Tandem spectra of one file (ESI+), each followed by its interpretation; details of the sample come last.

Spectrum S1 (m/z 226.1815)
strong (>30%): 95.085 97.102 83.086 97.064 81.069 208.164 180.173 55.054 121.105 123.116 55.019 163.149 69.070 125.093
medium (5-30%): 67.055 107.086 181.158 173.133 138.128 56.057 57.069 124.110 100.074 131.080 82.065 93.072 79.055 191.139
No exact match. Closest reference: FA 13:1;O2 ([M+H-H2O]+ 227.1642), shifted by -0.9840 (+HN -O). Ion formula C13H24NO2+. The link is tentative. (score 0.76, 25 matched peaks). tR 786 s.
Peak assignments: 55.019: C3H3O+ | 55.054: C4H7+ | 57.069: C4H9+ | 67.055: C5H7+ | 69.070: C5H9+ | 79.055: C6H7+ | 81.069: C6H9+ | 82.065: C5H8N+ | 83.086: C6H11+ | 95.085: C7H11+ | 97.064: C6H9O+ | 97.102: C7H13+ | 107.086: C8H11+ | 123.116: C9H15+ | 138.128: C9H16N+ (loss of C4H8O2) | 163.149: C12H19+ (loss of CH5NO2) | 181.158: C12H21O+ (loss of CH3NO)

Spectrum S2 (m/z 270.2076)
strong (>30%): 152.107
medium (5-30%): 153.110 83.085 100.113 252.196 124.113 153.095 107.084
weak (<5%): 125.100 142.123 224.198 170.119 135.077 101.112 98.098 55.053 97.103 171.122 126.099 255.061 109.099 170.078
Likely formula C15H27NO3 ([M+H]+, ion C15H28NO3+). Likely class: Fatty Acyls. tR 795 s.
Peak assignments: 83.085: C6H11+ | 100.113: C6H14N+ | 124.113: C8H14N+ | 152.107: C9H14NO+ | 252.196: C15H26NO2+ (loss of H2O)

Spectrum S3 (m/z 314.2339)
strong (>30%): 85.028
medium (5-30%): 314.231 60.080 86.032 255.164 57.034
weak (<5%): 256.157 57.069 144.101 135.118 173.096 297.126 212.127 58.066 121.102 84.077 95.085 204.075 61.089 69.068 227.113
The ion is C17H32NO4+. Likely class: Fatty Acyls. tR 797 s.
Peak assignments: 57.034: C3H5O+ | 60.080: C3H10N+ | 85.028: C4H5O2+ | 314.231: precursor

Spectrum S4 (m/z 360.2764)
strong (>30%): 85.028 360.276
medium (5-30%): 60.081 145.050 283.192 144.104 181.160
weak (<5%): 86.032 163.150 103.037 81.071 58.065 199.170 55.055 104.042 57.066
Level 3: CAR 12:0;O | C19H37NO5 | [M+H]+. tR 808 s.
Peak assignments: 60.081: C3H10N+ | 85.028: C4H5O2+ | 145.050: C6H9O4+ | 283.192: C16H27O4+ (loss of C3H11NO) | 360.276: precursor

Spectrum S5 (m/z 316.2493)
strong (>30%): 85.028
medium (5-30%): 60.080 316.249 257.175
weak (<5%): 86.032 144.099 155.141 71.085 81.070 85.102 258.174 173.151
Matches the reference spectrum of CAR 10:0: C17H33NO4, ion [M+H]+. Branching and the place of the chain on the backbone are not determined. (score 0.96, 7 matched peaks). tR 811 s.
Peak assignments: 60.080: C3H10N+ | 71.085: C5H11+ | 81.070: C6H9+ | 85.028: C4H5O2+ | 85.102: C6H13+ | 257.175: C14H25O4+ (loss of C3H9N) | 316.249: precursor

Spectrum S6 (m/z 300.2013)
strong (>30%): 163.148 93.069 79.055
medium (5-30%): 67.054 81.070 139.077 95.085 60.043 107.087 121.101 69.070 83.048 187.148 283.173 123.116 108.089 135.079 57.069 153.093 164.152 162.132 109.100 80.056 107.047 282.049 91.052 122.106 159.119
The ion is C16H30NO2S+. tR 822 s.
Peak assignments: 57.069: C4H9+ | 67.054: C5H7+ | 69.070: C5H9+ | 79.055: C6H7+ | 81.070: C6H9+ | 93.069: C7H9+ | 95.085: C7H11+ | 121.101: C9H13+ | 123.116: C9H15+ | 135.079: C9H11O+ | 162.132: C8H20NS+ | 163.148: C12H19+ | 187.148: C14H19+ | 283.173: C16H27O2S+ (loss of NH3)

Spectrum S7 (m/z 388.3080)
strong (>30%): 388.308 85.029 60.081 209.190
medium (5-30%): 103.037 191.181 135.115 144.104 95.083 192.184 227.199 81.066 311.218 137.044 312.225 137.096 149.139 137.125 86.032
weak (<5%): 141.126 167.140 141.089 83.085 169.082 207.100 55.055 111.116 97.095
CAR 14:0;O, C21H41NO5, [M+H]+; acylcarnitine by its class-specific fragments. Only the carbons, unsaturation and extra oxygens of the chain are known. tR 824 s.
Peak assignments: 60.081: C3H10N+ | 83.085: C6H11+ | 85.029: C4H5O2+ | 137.044: C4H9O5+ | 137.096: C9H13O+ | 191.181: C14H23+ | 209.190: C14H25O+ | 227.199: C14H27O2+ | 388.308: precursor

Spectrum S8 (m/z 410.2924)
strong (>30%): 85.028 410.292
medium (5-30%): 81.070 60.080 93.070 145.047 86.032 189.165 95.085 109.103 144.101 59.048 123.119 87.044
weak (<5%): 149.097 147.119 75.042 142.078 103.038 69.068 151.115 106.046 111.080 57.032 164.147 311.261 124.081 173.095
CAR 16:3;O, C23H39NO5, [M+H]+; acylcarnitine by its class-specific fragments. tR 826 s.
Peak assignments: 59.048: C3H7O+ | 81.070: C6H9+ | 85.028: C4H5O2+ | 87.044: C4H7O2+ | 93.070: C7H9+ | 95.085: C7H11+ | 103.038: C4H7O3+ | 144.101: C7H14NO2+ | 149.097: C10H13O+ | 410.292: precursor

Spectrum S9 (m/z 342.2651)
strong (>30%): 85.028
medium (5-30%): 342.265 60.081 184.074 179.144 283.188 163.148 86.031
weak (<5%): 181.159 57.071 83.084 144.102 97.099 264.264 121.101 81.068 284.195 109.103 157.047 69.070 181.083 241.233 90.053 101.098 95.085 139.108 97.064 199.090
Lipid: CAR 12:1 (C19H35NO4, [M+H]+). tR 829 s.
Peak assignments: 60.081: C3H10N+ | 85.028: C4H5O2+ | 163.148: C12H19+ | 179.144: C12H19O+ | 181.159: C12H21O+ | 342.265: precursor

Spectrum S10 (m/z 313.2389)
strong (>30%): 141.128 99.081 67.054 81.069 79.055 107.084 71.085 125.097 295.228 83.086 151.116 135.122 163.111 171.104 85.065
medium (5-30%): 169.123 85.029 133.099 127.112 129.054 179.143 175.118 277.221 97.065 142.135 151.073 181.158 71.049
Likely formula C18H32O4 ([M+H]+, ion C18H33O4+). tR 831 s.
Peak assignments: 67.054: C5H7+ | 71.049: C4H7O+ | 71.085: C5H11+ | 79.055: C6H7+ | 81.069: C6H9+ | 83.086: C6H11+ | 85.029: C4H5O2+ | 85.065: C5H9O+ | 97.065: C6H9O+ | 99.081: C6H11O+ | 125.097: C8H13O+ | 127.112: C8H15O+ | 129.054: C6H9O3+ | 141.128: C9H17O+ | 163.111: C11H15O+ | 169.123: C10H17O2+ | 179.143: C12H19O+ | 181.158: C12H21O+ | 295.228: C18H31O3+ (loss of H2O)
Chance of each structure for C18H32O4 [M+H]+: CCCCCC(=O)CCCC(=O)CCCCCCCC(=O)O (in silico), p=13% | CCCCCC1OC1CC1OC1CCCCCCCC(=O)O, p=5% | other, p=82%

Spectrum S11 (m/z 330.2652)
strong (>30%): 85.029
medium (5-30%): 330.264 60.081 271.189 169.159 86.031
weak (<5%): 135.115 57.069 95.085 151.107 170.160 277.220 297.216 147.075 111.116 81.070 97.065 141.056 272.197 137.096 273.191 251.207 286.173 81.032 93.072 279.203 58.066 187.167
[M+H]+ of CAR 11:0, C18H35NO4 (rule-based lipid annotation). The spectrum gives chain length, not branching or attachment site. tR 832 s.
Peak assignments: 60.081: C3H10N+ | 85.029: C4H5O2+ | 169.159: C11H21O+ | 271.189: C15H27O4+ (loss of C3H9N) | 330.264: precursor

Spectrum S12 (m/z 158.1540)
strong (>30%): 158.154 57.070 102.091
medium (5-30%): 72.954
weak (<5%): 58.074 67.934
Likely formula C9H19NO ([M+H]+, ion C9H20NO+). tR 837 s.
Peak assignments: 57.070: C4H9+ | 102.091: C5H12NO+ (loss of C4H8) | 158.154: precursor
Chance of each structure for C9H19NO [M+H]+: N,N-dibutylformamide, CCCCN(C=O)CCCC, p=39% | other, p=61%

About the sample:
Instrument: 6545 Q-TOF LC/MS
Preparation in this study: 5 million A549 cells extracted with cold methanol/water, lyophilized, redissolved in acetonitrile/water; Agilent 1290 UHPLC with Poroshell 120 SB-C18 column, Agilent 6545 Q-TOF.
Run type: pooled QC
Title: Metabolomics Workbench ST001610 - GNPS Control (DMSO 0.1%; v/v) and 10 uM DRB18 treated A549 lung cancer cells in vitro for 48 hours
